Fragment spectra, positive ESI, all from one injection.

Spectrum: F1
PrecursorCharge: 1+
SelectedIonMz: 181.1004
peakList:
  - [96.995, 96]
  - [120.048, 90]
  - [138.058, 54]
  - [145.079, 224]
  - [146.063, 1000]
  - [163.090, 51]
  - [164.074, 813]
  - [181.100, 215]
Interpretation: Ion formula C6H17N2O2S+; adduct and structure open. Estimated probability 0.92. RT 33 s.
Assigned peaks: 120.048 C4H10NOS+ (loss of C2H7NO); 138.058 C4H12NO2S+ (loss of C2H5N); 145.079 C6H13N2S+ (loss of 2 H2O); 146.063 C6H12NOS+ (loss of H2O + NH3); 163.090 C6H15N2OS+ (loss of H2O); 164.074 C6H14NO2S+ (loss of NH3); 181.100 C6H17N2O2S+ (precursor)

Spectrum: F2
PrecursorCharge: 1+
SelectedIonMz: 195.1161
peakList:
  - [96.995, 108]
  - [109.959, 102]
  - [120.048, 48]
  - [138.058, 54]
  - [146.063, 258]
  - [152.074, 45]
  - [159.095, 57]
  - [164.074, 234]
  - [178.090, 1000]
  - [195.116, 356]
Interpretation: Ion C7H19N2O2S+, likely [M+H]+ of C7H18N2O2S; structure open. Estimated probability 0.72. RT 36 s.
Assigned peaks: 120.048 C4H10NOS+ (loss of C3H9NO); 138.058 C4H12NO2S+ (loss of C3H7N); 146.063 C6H12NOS+ (loss of CH7NO); 152.074 C5H14NO2S+ (loss of C2H5N); 159.095 C7H15N2S+ (loss of 2 H2O); 164.074 C6H14NO2S+ (loss of CH5N); 178.090 C7H16NO2S+ (loss of NH3); 195.116 C7H19N2O2S+ (precursor)

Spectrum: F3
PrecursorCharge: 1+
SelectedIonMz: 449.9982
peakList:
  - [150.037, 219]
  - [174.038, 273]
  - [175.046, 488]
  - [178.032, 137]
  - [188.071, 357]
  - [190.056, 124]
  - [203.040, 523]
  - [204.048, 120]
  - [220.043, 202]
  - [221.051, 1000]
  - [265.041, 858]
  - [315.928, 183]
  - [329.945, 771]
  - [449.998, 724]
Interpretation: No annotation. RT 79 s.

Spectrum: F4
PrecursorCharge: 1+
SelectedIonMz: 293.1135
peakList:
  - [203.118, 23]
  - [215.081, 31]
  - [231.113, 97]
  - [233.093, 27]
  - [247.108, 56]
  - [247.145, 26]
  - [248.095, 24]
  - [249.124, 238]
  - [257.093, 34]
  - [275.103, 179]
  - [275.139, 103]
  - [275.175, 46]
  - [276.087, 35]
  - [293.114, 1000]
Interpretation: Ion formula C14H17N2O5+; adduct and structure open. Estimated probability 1.00. RT 80 s.
Assigned peaks: 203.118 C12H15N2O+ (loss of C2H2O4); 215.081 C12H11N2O2+ (loss of C2H6O3); 231.113 C13H15N2O2+ (loss of CH2O3); 233.093 C12H13N2O3+ (loss of C2H4O2); 247.108 C13H15N2O3+ (loss of CH2O2); 249.124 C13H17N2O3+ (loss of CO2); 257.093 C14H13N2O3+ (loss of 2 H2O); 275.103 C14H15N2O4+ (loss of H2O); 276.087 C14H14NO5+ (loss of NH3); 293.114 C14H17N2O5+ (precursor)

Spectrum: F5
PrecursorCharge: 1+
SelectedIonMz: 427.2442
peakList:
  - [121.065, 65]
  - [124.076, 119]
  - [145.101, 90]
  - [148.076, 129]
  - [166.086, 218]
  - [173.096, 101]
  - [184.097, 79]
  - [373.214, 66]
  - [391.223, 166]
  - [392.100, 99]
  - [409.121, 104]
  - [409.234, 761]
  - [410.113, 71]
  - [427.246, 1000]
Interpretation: Ion C21H35N2O7+, likely [M+H]+ of C21H34N2O7; structure open. Estimated probability 0.72. RT 114 s.
Assigned peaks: 121.065 C8H9O+; 124.076 C7H10NO+; 145.101 C11H13+; 148.076 C9H10NO+; 166.086 C9H12NO2+; 173.096 C12H13O+; 184.097 C9H14NO3+; 391.223 C21H31N2O5+ (loss of 2 H2O); 409.234 C21H33N2O6+ (loss of H2O); 427.246 C21H35N2O7+ (precursor)

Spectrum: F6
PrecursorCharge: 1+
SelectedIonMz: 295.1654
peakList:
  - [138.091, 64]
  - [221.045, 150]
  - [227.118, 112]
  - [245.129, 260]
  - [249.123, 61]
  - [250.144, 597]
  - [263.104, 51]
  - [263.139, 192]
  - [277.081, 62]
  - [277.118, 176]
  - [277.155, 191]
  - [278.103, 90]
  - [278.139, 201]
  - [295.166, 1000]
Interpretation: Formula C15H22N2O4 ([M+H]+), rings plus double bonds: 6. No structure assigned. RT 190 s.
Assigned peaks: 138.091 C8H12NO+; 227.118 C14H15N2O+ (loss of CH8O3); 245.129 C14H17N2O2+ (loss of CH6O2); 249.123 C13H17N2O3+ (loss of C2H6O); 250.144 C14H20NO3+ (loss of CH3NO); 263.139 C14H19N2O3+ (loss of CH4O); 277.155 C15H21N2O3+ (loss of H2O); 278.139 C15H20NO4+ (loss of NH3); 295.166 C15H23N2O4+ (precursor)

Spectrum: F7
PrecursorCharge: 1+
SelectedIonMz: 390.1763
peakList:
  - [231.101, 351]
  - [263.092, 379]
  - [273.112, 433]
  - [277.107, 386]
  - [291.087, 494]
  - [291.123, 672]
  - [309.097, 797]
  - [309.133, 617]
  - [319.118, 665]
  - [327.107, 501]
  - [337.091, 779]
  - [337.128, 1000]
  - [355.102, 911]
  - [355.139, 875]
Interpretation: Ion C17H28NO9+, likely [M+NH4]+ of C17H24O9; structure open. Estimated probability 0.98. RT 211 s.
Assigned peaks: 231.101 C14H15O3+; 263.092 C14H15O5+; 273.112 C16H17O4+; 277.107 C15H17O5+; 291.087 C15H15O6+ (loss of C2H13NO3); 291.123 C16H19O5+ (loss of CH9NO4); 309.097 C15H17O7+ (loss of C2H11NO2); 309.133 C16H21O6+ (loss of CH7NO3); 319.118 C17H19O6+ (loss of H9NO3); 327.107 C15H19O8+ (loss of C2H9NO); 337.128 C17H21O7+ (loss of 2 H2O + NH3); 355.139 C17H23O8+ (loss of H2O + NH3)

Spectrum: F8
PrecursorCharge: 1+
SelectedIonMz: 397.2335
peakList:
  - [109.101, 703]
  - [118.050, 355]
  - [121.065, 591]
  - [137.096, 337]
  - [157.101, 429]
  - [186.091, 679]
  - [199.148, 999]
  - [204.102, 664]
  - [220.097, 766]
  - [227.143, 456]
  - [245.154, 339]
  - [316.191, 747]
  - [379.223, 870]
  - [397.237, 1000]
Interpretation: No annotation. RT 279 s.

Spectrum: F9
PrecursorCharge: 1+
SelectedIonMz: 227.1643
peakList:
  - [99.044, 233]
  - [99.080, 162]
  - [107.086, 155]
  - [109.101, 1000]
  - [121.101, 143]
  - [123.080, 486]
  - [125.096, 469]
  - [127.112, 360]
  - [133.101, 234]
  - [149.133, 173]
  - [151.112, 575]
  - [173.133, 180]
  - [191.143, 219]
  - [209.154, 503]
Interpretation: Level 3: related to the [M+H]+ ion of 7-methylidene-10-oxo-4-propan-2-ylundec-5-enoic acid, C=C(C=CC(CCC(=O)O)C(C)C)CCC(C)=O, with -C2H2 (-26.0157 Da). So [M+H]+ of C13H22O3. The link is tentative. RT 286 s.
Assigned peaks: 99.044 C5H7O2+; 107.086 C8H11+; 109.101 C8H13+; 121.101 C9H13+; 123.080 C8H11O+; 127.112 C8H15O+; 133.101 C10H13+ (loss of C3H10O3); 149.133 C11H17+ (loss of C2H6O3); 151.112 C10H15O+ (loss of C3H8O2); 173.133 C13H17+ (loss of 3 H2O); 191.143 C13H19O+ (loss of 2 H2O); 209.154 C13H21O2+ (loss of H2O)

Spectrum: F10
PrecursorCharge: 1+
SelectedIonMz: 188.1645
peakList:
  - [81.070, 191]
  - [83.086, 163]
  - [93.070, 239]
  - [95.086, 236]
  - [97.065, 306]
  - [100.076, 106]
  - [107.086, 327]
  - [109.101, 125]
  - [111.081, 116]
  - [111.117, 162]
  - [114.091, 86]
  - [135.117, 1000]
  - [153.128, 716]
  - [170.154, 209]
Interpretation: Ion formula C10H22NO2+; adduct and structure open. Estimated probability 1.00. RT 297 s.
Assigned peaks: 81.070 C6H9+; 83.086 C6H11+; 93.070 C7H9+ (loss of C3H13NO2); 95.086 C7H11+ (loss of C3H11NO2); 97.065 C6H9O+ (loss of C4H13NO); 100.076 C5H10NO+ (loss of C5H12O); 107.086 C8H11+ (loss of C2H11NO2); 109.101 C8H13+ (loss of C2H9NO2); 111.081 C7H11O+ (loss of C3H11NO); 111.117 C8H15+ (loss of C2H7NO2); 114.091 C6H12NO+ (loss of C4H10O); 135.117 C10H15+ (loss of 2 H2O + NH3); 153.128 C10H17O+ (loss of H2O + NH3); 170.154 C10H20NO+ (loss of H2O)

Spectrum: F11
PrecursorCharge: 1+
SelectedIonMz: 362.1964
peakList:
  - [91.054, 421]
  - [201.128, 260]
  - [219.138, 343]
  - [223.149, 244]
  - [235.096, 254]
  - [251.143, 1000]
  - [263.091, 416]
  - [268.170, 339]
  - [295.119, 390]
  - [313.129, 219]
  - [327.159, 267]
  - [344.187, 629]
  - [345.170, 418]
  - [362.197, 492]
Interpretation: Ion formula C20H28NO5+; adduct and structure open. Estimated probability 1.00. RT 392 s.
Assigned peaks: 91.054 C7H7+; 201.128 C14H17O+; 219.138 C14H19O2+; 223.149 C17H19+; 235.096 C13H15O4+; 251.143 C18H19O+; 263.091 C14H15O5+ (loss of C6H13N); 268.170 C18H22NO+ (loss of C2H6O4); 327.159 C20H23O4+ (loss of H2O + NH3); 344.187 C20H26NO4+ (loss of H2O); 345.170 C20H25O5+ (loss of NH3); 362.197 C20H28NO5+ (precursor)

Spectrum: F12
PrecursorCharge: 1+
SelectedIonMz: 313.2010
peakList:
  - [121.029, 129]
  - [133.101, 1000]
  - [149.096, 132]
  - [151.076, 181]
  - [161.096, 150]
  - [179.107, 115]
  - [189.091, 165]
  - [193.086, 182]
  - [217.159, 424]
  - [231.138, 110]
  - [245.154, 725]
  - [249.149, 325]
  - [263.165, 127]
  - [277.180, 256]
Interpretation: Ion formula C17H29O5+; adduct and structure open. Estimated probability 1.00. RT 414 s.
Assigned peaks: 121.029 C7H5O2+; 133.101 C10H13+; 149.096 C10H13O+; 151.076 C9H11O2+; 161.096 C11H13O+; 179.107 C11H15O2+; 217.159 C15H21O+ (loss of C2H8O4); 231.138 C15H19O2+ (loss of C2H10O3); 245.154 C16H21O2+ (loss of CH8O3); 249.149 C15H21O3+ (loss of C2H8O2); 263.165 C16H23O3+ (loss of CH6O2); 277.180 C17H25O3+ (loss of 2 H2O)

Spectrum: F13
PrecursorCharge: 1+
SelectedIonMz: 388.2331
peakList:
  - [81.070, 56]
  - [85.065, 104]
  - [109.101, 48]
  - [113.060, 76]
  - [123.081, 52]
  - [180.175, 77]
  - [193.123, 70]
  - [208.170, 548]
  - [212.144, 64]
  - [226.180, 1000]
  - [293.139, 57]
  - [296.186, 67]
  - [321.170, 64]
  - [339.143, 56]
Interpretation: Ion formula C19H34NO7+; adduct and structure open. Estimated probability 0.91. RT 444 s.
Assigned peaks: 81.070 C6H9+; 85.065 C5H9O+; 109.101 C8H13+; 113.060 C6H9O2+; 123.081 C8H11O+; 180.175 C12H22N+; 193.123 C12H17O2+; 208.170 C13H22NO+; 212.144 C15H18N+; 226.180 C13H24NO2+; 293.139 C16H21O5+ (loss of C3H13NO2); 296.186 C16H26NO4+ (loss of C3H8O3); 321.170 C18H25O5+ (loss of CH9NO2)

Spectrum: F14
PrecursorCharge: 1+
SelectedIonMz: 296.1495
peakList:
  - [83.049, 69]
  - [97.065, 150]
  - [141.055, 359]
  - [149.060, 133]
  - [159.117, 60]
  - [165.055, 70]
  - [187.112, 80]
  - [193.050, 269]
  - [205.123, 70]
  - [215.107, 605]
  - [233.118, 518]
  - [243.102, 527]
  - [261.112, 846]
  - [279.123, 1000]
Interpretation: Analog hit: Ambrosic acid | C=C(C(=O)O)C1CC2(C)C(=O)CCC23OC1CC3C | [M+NH4]+ | delta +13.9793 | +O -H2. Ion C15H22NO5+, neutral C15H18O5. Treat the relationship as a lead only. RT 454 s.
Assigned peaks: 141.055 C7H9O3+; 159.117 C12H15+; 187.112 C13H15O+; 205.123 C13H17O2+ (loss of C2H5NO3); 215.107 C14H15O2+ (loss of CH7NO3); 233.118 C14H17O3+ (loss of CH5NO2); 243.102 C15H15O3+ (loss of 2 H2O + NH3); 261.112 C15H17O4+ (loss of H2O + NH3); 279.123 C15H19O5+ (loss of NH3)

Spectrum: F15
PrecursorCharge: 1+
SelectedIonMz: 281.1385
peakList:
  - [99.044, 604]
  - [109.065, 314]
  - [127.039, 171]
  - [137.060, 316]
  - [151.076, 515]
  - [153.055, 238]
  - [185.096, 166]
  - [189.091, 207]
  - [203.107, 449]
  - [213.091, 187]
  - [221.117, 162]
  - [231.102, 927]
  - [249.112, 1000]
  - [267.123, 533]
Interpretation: Ion C15H21O5+, likely [M+H]+ of C15H20O5; structure open. Estimated probability 0.88. RT 474 s.
Assigned peaks: 99.044 C5H7O2+; 109.065 C7H9O+; 127.039 C6H7O3+; 137.060 C8H9O2+; 151.076 C9H11O2+; 153.055 C8H9O3+; 185.096 C13H13O+ (loss of C2H8O4); 189.091 C12H13O2+ (loss of C3H8O3); 203.107 C13H15O2+ (loss of C2H6O3); 213.091 C14H13O2+ (loss of CH8O3); 221.117 C13H17O3+ (loss of C2H4O2); 231.102 C14H15O3+ (loss of CH6O2); 249.112 C14H17O4+ (loss of CH4O); 267.123 C14H19O5+ (loss of CH2)

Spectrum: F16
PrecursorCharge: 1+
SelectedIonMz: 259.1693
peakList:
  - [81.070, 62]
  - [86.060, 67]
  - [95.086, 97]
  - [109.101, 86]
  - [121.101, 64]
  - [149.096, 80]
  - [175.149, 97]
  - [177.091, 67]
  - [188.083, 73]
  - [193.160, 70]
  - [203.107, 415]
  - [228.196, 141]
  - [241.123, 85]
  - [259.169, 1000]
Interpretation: Ion formula C17H23O2+; adduct and structure open. Estimated probability 0.98. RT 481 s.
Assigned peaks: 81.070 C6H9+; 95.086 C7H11+; 109.101 C8H13+; 121.101 C9H13+; 149.096 C10H13O+; 175.149 C13H19+ (loss of C4H4O2); 177.091 C11H13O2+ (loss of C6H10); 188.083 C12H12O2+•; 193.160 C13H21O+ (loss of C4H2O); 203.107 C13H15O2+ (loss of C4H8); 259.169 C17H23O2+ (precursor)

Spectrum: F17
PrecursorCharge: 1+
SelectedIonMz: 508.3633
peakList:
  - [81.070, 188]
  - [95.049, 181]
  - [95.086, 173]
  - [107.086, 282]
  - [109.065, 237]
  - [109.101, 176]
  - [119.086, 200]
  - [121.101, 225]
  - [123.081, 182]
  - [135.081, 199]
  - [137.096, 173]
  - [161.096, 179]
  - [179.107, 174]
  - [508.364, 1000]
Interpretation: Ion formula C29H50NO6+; adduct and structure open. Estimated probability 0.94. RT 482 s.
Assigned peaks: 81.070 C6H9+; 95.049 C6H7O+; 95.086 C7H11+; 107.086 C8H11+; 109.065 C7H9O+; 109.101 C8H13+; 119.086 C9H11+; 121.101 C9H13+; 123.081 C8H11O+; 135.081 C9H11O+; 137.096 C9H13O+; 161.096 C11H13O+; 179.107 C11H15O2+; 508.364 C29H50NO6+ (precursor)

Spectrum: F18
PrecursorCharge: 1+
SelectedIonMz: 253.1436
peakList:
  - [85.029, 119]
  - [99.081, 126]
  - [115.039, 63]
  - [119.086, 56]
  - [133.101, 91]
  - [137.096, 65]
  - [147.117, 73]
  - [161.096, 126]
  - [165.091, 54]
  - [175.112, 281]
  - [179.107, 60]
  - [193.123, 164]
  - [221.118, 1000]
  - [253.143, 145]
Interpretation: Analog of Methyl jasmonate (CCC=CCC1C(=O)CCC1CC(=O)OC); mass difference +27.9949, +CO. Ion C14H21O4+, neutral C14H20O4. The formula is firmer than the structure. RT 487 s.
Assigned peaks: 85.029 C4H5O2+; 119.086 C9H11+; 133.101 C10H13+; 137.096 C9H13O+; 147.117 C11H15+; 161.096 C11H13O+ (loss of C3H8O3); 165.091 C10H13O2+ (loss of C4H8O2); 175.112 C12H15O+ (loss of C2H6O3); 179.107 C11H15O2+ (loss of C3H6O2); 193.123 C12H17O2+ (loss of C2H4O2); 221.118 C13H17O3+ (loss of CH4O); 253.143 C14H21O4+ (precursor)

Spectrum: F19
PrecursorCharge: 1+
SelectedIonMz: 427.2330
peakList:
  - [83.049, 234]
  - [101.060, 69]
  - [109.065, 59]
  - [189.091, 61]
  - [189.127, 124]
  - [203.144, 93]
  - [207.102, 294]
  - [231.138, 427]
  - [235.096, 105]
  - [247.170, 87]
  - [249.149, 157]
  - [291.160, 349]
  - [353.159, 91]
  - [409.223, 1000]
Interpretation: Ion formula C22H35O8+; adduct and structure open. Estimated probability 0.96. RT 508 s.
Assigned peaks: 83.049 C5H7O+; 101.060 C5H9O2+; 109.065 C7H9O+; 189.091 C12H13O2+; 189.127 C13H17O+; 203.144 C14H19O+; 207.102 C12H15O3+; 231.138 C15H19O2+; 235.096 C13H15O4+; 247.170 C16H23O2+; 249.149 C15H21O3+; 291.160 C17H23O4+; 353.159 C18H25O7+ (loss of C4H10O); 409.223 C22H33O7+ (loss of H2O)

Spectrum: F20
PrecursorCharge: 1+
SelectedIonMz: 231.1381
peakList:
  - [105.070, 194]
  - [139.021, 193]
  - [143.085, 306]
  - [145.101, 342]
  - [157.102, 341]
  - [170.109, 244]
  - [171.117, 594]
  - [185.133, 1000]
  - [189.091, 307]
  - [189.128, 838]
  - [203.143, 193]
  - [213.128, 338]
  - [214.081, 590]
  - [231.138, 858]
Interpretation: Ion formula C15H19O2+; adduct and structure open. Estimated probability 1.00. RT 520 s.
Assigned peaks: 105.070 C8H9+; 143.085 C11H11+ (loss of C4H8O2); 145.101 C11H13+ (loss of C4H6O2); 157.102 C12H13+ (loss of C3H6O2); 170.109 C13H14+•; 171.117 C13H15+ (loss of C2H4O2); 185.133 C14H17+ (loss of CH2O2); 189.091 C12H13O2+ (loss of C3H6); 189.128 C13H17O+ (loss of C2H2O); 203.143 C14H19O+ (loss of CO); 213.128 C15H17O+ (loss of H2O); 231.138 C15H19O2+ (precursor)

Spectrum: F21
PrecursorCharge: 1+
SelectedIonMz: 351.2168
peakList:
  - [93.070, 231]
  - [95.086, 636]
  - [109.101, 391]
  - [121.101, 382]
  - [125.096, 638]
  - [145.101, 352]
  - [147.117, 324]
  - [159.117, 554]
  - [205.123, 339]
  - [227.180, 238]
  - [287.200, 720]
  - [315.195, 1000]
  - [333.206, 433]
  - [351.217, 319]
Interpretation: Ion formula C20H31O5+; adduct and structure open. Estimated probability 1.00. RT 521 s.
Assigned peaks: 93.070 C7H9+; 95.086 C7H11+; 109.101 C8H13+; 121.101 C9H13+; 125.096 C8H13O+; 145.101 C11H13+; 147.117 C11H15+; 159.117 C12H15+; 205.123 C13H17O2+; 227.180 C17H23+; 287.200 C19H27O2+ (loss of CH2O2 + H2O); 315.195 C20H27O3+ (loss of 2 H2O); 333.206 C20H29O4+ (loss of H2O); 351.217 C20H31O5+ (precursor)

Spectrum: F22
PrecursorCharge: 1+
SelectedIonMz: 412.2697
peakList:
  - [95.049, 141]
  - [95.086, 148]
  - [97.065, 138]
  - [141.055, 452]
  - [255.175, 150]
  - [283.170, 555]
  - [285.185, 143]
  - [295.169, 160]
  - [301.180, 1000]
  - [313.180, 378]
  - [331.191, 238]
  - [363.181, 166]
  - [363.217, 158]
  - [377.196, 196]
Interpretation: Ion C22H38NO6+, likely [M+NH4]+ of C22H34O6; structure open. Estimated probability 0.92. RT 523 s.
Assigned peaks: 95.049 C6H7O+; 95.086 C7H11+; 97.065 C6H9O+; 141.055 C7H9O3+; 283.170 C19H23O2+; 285.185 C19H25O2+; 295.169 C20H23O2+; 301.180 C19H25O3+; 313.180 C20H25O3+ (loss of C2H13NO3); 331.191 C20H27O4+ (loss of C2H11NO2); 363.217 C21H31O5+ (loss of CH7NO)

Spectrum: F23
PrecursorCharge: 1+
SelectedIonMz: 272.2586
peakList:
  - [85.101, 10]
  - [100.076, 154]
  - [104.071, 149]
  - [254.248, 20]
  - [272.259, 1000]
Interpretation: Ion C16H34NO2+, likely [M+H]+ of C16H33NO2; structure open. Estimated probability 0.92. RT 524 s.
Assigned peaks: 85.101 C6H13+; 100.076 C5H10NO+; 104.071 C4H10NO2+; 254.248 C16H32NO+ (loss of H2O); 272.259 C16H34NO2+ (precursor)

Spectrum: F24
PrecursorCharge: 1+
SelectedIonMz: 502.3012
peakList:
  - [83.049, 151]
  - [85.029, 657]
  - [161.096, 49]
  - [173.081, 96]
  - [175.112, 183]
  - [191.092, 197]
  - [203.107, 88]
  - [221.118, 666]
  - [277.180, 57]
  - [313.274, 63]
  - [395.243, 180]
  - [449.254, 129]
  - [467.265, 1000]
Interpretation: Ion C25H44NO9+, likely [M+NH4]+ of C25H40O9; structure open. Estimated probability 0.90. RT 529 s.
Assigned peaks: 83.049 C5H7O+; 85.029 C4H5O2+; 161.096 C11H13O+; 173.081 C8H13O4+; 175.112 C12H15O+; 191.092 C8H15O5+; 203.107 C13H15O2+; 221.118 C13H17O3+; 277.180 C17H25O3+; 313.274 C19H37O3+; 395.243 C22H35O6+; 449.254 C25H37O7+ (loss of 2 H2O + NH3); 467.265 C25H39O8+ (loss of H2O + NH3)

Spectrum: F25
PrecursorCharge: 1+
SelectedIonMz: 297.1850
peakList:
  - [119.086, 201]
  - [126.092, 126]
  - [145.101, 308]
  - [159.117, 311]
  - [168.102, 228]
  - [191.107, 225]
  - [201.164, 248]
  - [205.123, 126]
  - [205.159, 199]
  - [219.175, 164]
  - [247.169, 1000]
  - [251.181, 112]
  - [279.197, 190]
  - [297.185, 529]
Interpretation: Ion formula C20H25O2+; adduct and structure open. Estimated probability 1.00. RT 543 s.
Assigned peaks: 119.086 C9H11+; 145.101 C11H13+; 159.117 C12H15+; 191.107 C12H15O2+; 201.164 C15H21+ (loss of C5H4O2); 205.123 C13H17O2+ (loss of C7H8); 205.159 C14H21O+ (loss of C6H4O); 247.169 C16H23O2+ (loss of C4H2); 251.181 C19H23+ (loss of CH2O2); 297.185 C20H25O2+ (precursor)

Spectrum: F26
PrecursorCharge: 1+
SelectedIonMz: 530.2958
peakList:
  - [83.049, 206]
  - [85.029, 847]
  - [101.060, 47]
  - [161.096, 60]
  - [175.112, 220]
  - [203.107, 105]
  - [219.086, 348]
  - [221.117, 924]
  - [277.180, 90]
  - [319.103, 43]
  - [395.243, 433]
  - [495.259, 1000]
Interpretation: Ion C26H44NO10+, likely [M+NH4]+ of C26H40O10; structure open. Estimated probability 0.99. RT 543 s.
Assigned peaks: 83.049 C5H7O+; 85.029 C4H5O2+; 101.060 C5H9O2+; 161.096 C11H13O+; 175.112 C12H15O+; 203.107 C13H15O2+; 219.086 C9H15O6+; 221.117 C13H17O3+; 277.180 C17H25O3+; 319.103 C13H19O9+; 395.243 C22H35O6+; 495.259 C26H39O9+ (loss of H2O + NH3)

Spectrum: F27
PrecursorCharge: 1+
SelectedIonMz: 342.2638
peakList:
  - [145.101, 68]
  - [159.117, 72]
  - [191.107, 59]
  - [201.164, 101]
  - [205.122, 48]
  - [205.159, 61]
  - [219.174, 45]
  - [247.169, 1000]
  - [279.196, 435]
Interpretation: Ion C19H36NO4+, likely [M+NH4]+ of C19H32O4; structure open. Estimated probability 0.90. RT 545 s.
Assigned peaks: 145.101 C11H13+; 159.117 C12H15+; 247.169 C16H23O2+ (loss of C3H13NO2); 279.196 C17H27O3+ (loss of C2H9NO)

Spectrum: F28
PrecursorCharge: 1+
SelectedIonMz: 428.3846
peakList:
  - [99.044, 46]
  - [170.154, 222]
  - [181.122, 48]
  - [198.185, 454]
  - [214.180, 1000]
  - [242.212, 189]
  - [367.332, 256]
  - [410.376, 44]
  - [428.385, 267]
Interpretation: Ion C24H50N3O3+, likely [M+H]+ of C24H49N3O3; structure open. Estimated probability 0.72. RT 548 s.
Assigned peaks: 99.044 C5H7O2+; 170.154 C10H20NO+; 181.122 C11H17O2+; 198.185 C12H24NO+; 214.180 C12H24NO2+; 242.212 C14H28NO2+; 367.332 C22H43N2O2+ (loss of C2H7NO); 410.376 C24H48N3O2+ (loss of H2O); 428.385 C24H50N3O3+ (precursor)

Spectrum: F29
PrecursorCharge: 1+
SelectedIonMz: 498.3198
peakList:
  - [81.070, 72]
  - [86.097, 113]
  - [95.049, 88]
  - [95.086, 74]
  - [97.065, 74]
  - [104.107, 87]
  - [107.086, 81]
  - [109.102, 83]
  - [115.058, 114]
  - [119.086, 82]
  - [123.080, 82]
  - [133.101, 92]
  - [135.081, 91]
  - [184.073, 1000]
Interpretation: Ion C23H49NO8P+, likely [M+H]+ of C23H48NO8P; structure open. Estimated probability 0.91. RT 550 s.
Assigned peaks: 81.070 C6H9+; 86.097 C5H12N+; 95.049 C6H7O+; 95.086 C7H11+; 97.065 C6H9O+; 104.107 C5H14NO+; 107.086 C8H11+; 109.102 C8H13+; 119.086 C9H11+; 123.080 C8H11O+; 133.101 C10H13+; 135.081 C9H11O+; 184.073 C5H15NO4P+

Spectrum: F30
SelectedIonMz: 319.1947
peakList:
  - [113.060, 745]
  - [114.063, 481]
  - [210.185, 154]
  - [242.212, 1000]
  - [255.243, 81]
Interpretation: Unknown. RT 553 s.

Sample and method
Source given for the study: Ocean Environmental Samples
Instrument: Q Exactive
Run details: method: Q Exactive LC-MS
Data set: 220420 PlumesBlooms EnvMetabOrbi
Repository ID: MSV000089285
